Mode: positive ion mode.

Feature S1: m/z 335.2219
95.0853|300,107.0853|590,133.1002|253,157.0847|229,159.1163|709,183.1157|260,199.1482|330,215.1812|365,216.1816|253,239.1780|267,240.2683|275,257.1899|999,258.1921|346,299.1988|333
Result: The ion is C20H31O4+. (p = 1.00). Observed at 1.7 min.
Annotated peaks: 95.0853 = C7H11+; 107.0853 = C8H11+; 133.1002 = C10H13+; 159.1163 = C12H15+; 183.1157 = C14H15+; 199.1482 = C15H19+; 239.1780 = C18H23+; 257.1899 = C18H25O+; 299.1988 = C20H27O2+
Ranked candidates for C20H30O4 [M+H]+: COC(=O)C1(C)CCCC2(C)C1CCC13CC(O)(CCC12)CC3=O: 6%; COC(=O)C1(C)CCCC2(C)C3CC4C(=O)CC3(CCC12)CC4O: 5%; COC(=O)C1(C)CCCC2(C)C1CCC13CC(CCC21)C(=O)C3O: 5%; not listed: 84%

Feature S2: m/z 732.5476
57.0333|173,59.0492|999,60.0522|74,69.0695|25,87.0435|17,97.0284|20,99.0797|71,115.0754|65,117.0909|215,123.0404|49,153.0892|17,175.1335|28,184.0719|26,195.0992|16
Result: [M+NH4]+ of C36H74O13: PPG (12), CC(O)COC(C)COC(C)COC(C)COC(C)COC(C)COC(C)COC(C)COC(C)COC(C)COC(C)COC(C)CO. Class: Organooxygen compounds. (p = 0.92). Observed at 1.7 min.
Annotated peaks: 57.0333 = C3H5O+; 59.0492 = C3H7O+; 99.0797 = C6H11O+; 115.0754 = C6H11O2+; 117.0909 = C6H13O2+
Ranked candidates for C36H74O13 [M+NH4]+: PPG (12), CC(O)COC(C)COC(C)COC(C)COC(C)COC(C)COC(C)COC(C)COC(C)COC(C)COC(C)COC(C)CO: 92%; not listed: 8%

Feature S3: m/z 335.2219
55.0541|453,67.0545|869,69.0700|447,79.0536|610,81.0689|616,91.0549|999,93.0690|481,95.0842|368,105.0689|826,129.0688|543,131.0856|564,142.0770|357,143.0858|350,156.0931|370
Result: The ion is C20H31O4+. (p = 1.00). Observed at 1.7 min.
Annotated peaks: 55.0541 = C4H7+; 67.0545 = C5H7+; 69.0700 = C5H9+; 79.0536 = C6H7+; 81.0689 = C6H9+; 91.0549 = C7H7+; 93.0690 = C7H9+; 105.0689 = C8H9+; 131.0856 = C10H11+; 142.0770 = C11H10+•; 143.0858 = C11H11+; 156.0931 = C12H12+•

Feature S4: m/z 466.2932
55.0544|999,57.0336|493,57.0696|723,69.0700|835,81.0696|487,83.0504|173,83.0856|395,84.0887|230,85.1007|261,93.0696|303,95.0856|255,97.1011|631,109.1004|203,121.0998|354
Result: The ion is C22H45NO7P+. Class: Glycerophospholipids. (p = 0.98). Observed at 1.7 min.
Annotated peaks: 55.0544 = C4H7+; 57.0336 = C3H5O+; 57.0696 = C4H9+; 69.0700 = C5H9+; 81.0696 = C6H9+; 83.0856 = C6H11+; 85.1007 = C6H13+; 93.0696 = C7H9+; 95.0856 = C7H11+; 97.1011 = C7H13+; 109.1004 = C8H13+

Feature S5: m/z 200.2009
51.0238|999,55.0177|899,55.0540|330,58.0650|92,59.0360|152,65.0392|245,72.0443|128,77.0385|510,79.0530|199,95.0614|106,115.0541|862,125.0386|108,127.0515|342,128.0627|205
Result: Ion C12H26NO+, likely [M+H]+ of C12H25NO; structure open. (p = 0.91). Observed at 2.0 min.
Annotated peaks: 51.0238 = C4H3+; 55.0177 = C3H3O+; 55.0540 = C4H7+; 58.0650 = C3H8N+; 65.0392 = C5H5+; 72.0443 = C3H6NO+
Ranked candidates for C12H25NO [M+H]+: Dodecanamide, CCCCCCCCCCCC(N)=O: 11%; not listed: 89%

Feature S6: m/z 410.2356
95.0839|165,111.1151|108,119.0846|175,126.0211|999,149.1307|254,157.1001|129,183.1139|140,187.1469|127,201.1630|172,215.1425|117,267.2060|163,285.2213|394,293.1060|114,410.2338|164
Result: The ion is C22H36NO4S+. (p = 0.98). Observed at 2.3 min.
Annotated peaks: 119.0846 = C9H11+; 126.0211 = C2H8NO3S+; 157.1001 = C12H13+; 201.1630 = C15H21+; 215.1425 = C15H19O+; 285.2213 = C20H29O+; 410.2338 = C22H36NO4S+ (precursor)

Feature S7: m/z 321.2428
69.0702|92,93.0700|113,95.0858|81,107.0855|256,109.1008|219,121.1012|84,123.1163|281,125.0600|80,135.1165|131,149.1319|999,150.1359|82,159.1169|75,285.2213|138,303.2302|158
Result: Level 3: related to the [M+H]+ ion of 7-ethenyl-1,4a,7-trimethyl-3,4,4b,5,6,9,10,10a-octahydro-2H-phenanthrene-1-carboxylic acid, C=CC1(C)C=C2CCC3C(C)(C(=O)O)CCCC3(C)C2CC1, with +H2O (+18.0106 Da). Ion formula C20H33O3+. Treat the relationship as a lead only. Observed at 2.6 min.
Annotated peaks: 69.0702 = C5H9+; 93.0700 = C7H9+; 95.0858 = C7H11+; 107.0855 = C8H11+; 109.1008 = C8H13+; 121.1012 = C9H13+; 123.1163 = C9H15+; 135.1165 = C10H15+; 149.1319 = C11H17+; 159.1169 = C12H15+; 285.2213 = C20H29O+; 303.2302 = C20H31O2+

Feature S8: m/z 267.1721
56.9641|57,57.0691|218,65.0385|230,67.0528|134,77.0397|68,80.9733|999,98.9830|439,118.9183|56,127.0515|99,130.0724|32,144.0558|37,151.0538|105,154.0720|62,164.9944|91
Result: Ion C12H28O4P+, likely [M+H]+ of C12H27O4P; structure open. (p = 0.92). Observed at 2.7 min.
Annotated peaks: 57.0691 = C4H9+; 65.0385 = C5H5+; 80.9733 = H2O3P+; 127.0515 = C3H12O3P+
Ranked candidates for C12H27O4P [M+H]+: Triisobutyl phosphate, CC(C)COP(=O)(OCC(C)C)OCC(C)C: 30%; Tributyl phosphate, CCCCOP(=O)(OCCCC)OCCCC: 19%; not listed: 51%

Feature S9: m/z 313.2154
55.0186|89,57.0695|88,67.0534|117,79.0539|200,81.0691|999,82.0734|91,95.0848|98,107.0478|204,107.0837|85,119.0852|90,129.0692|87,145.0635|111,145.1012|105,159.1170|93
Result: The ion is C21H29O2+. (p = 0.92). Observed at 2.7 min.
Annotated peaks: 55.0186 = C3H3O+; 57.0695 = C4H9+; 67.0534 = C5H7+; 79.0539 = C6H7+; 81.0691 = C6H9+; 95.0848 = C7H11+; 119.0852 = C9H11+; 129.0692 = C10H9+; 145.1012 = C11H13+; 159.1170 = C12H15+
Ranked candidates for C21H28O2 [M+H]+: Tibolone, C#CC1(O)CCC2C3C(C)CC4=C(CCC(=O)C4)C3CCC21C: 9%; dydrogesterone, CC(=O)C1CCC2C3C=CC4=CC(=O)CCC4(C)C3CCC12C: 4%; not listed: 87%

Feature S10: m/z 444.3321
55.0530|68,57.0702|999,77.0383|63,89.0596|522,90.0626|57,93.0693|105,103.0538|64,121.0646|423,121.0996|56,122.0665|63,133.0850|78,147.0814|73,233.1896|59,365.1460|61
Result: The ion is C24H46NO6+. (p = 0.94). Observed at 3.3 min.
Annotated peaks: 57.0702 = C4H9+; 77.0383 = C6H5+; 93.0693 = C7H9+; 103.0538 = C8H7+; 121.0646 = C8H9O+; 233.1896 = C16H25O+
Ranked candidates for C24H42O6 [M+NH4]+: CC(C)(C)CC(C)(C)c1ccc(OCCOCCOCCOCCOCCO)cc1: 13%; not listed: 87%

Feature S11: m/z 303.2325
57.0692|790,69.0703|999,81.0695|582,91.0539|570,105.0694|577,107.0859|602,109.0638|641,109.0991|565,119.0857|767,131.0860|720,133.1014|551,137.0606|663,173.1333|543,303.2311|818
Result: The ion is C20H31O2+. (p = 0.99). Observed at 3.4 min.
Annotated peaks: 57.0692 = C4H9+; 69.0703 = C5H9+; 81.0695 = C6H9+; 91.0539 = C7H7+; 105.0694 = C8H9+; 107.0859 = C8H11+; 109.0638 = C7H9O+; 119.0857 = C9H11+; 131.0860 = C10H11+; 133.1014 = C10H13+; 137.0606 = C8H9O2+; 173.1333 = C13H17+; 303.2311 = C20H31O2+ (precursor)

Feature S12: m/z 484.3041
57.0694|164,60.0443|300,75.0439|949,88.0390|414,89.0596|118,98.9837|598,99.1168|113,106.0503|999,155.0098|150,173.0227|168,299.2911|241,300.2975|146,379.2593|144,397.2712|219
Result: Lipid LPS O-16:0 (C22H46NO8P, [M+H]+); chains and positions are not fixed. (p = 0.94). Observed at 4.2 min.
Annotated peaks: 57.0694 = C4H9+; 60.0443 = C2H6NO+; 75.0439 = C3H7O2+; 88.0390 = C3H6NO2+; 89.0596 = C4H9O2+; 98.9837 = H4O4P+; 99.1168 = C7H15+; 106.0503 = C3H8NO3+; 155.0098 = C3H8O5P+; 379.2593 = C19H40O5P+; 397.2712 = C19H42O6P+

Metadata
Sample origin: Tunicata
Instrument: 6545 Q-TOF LC/MS
Preparation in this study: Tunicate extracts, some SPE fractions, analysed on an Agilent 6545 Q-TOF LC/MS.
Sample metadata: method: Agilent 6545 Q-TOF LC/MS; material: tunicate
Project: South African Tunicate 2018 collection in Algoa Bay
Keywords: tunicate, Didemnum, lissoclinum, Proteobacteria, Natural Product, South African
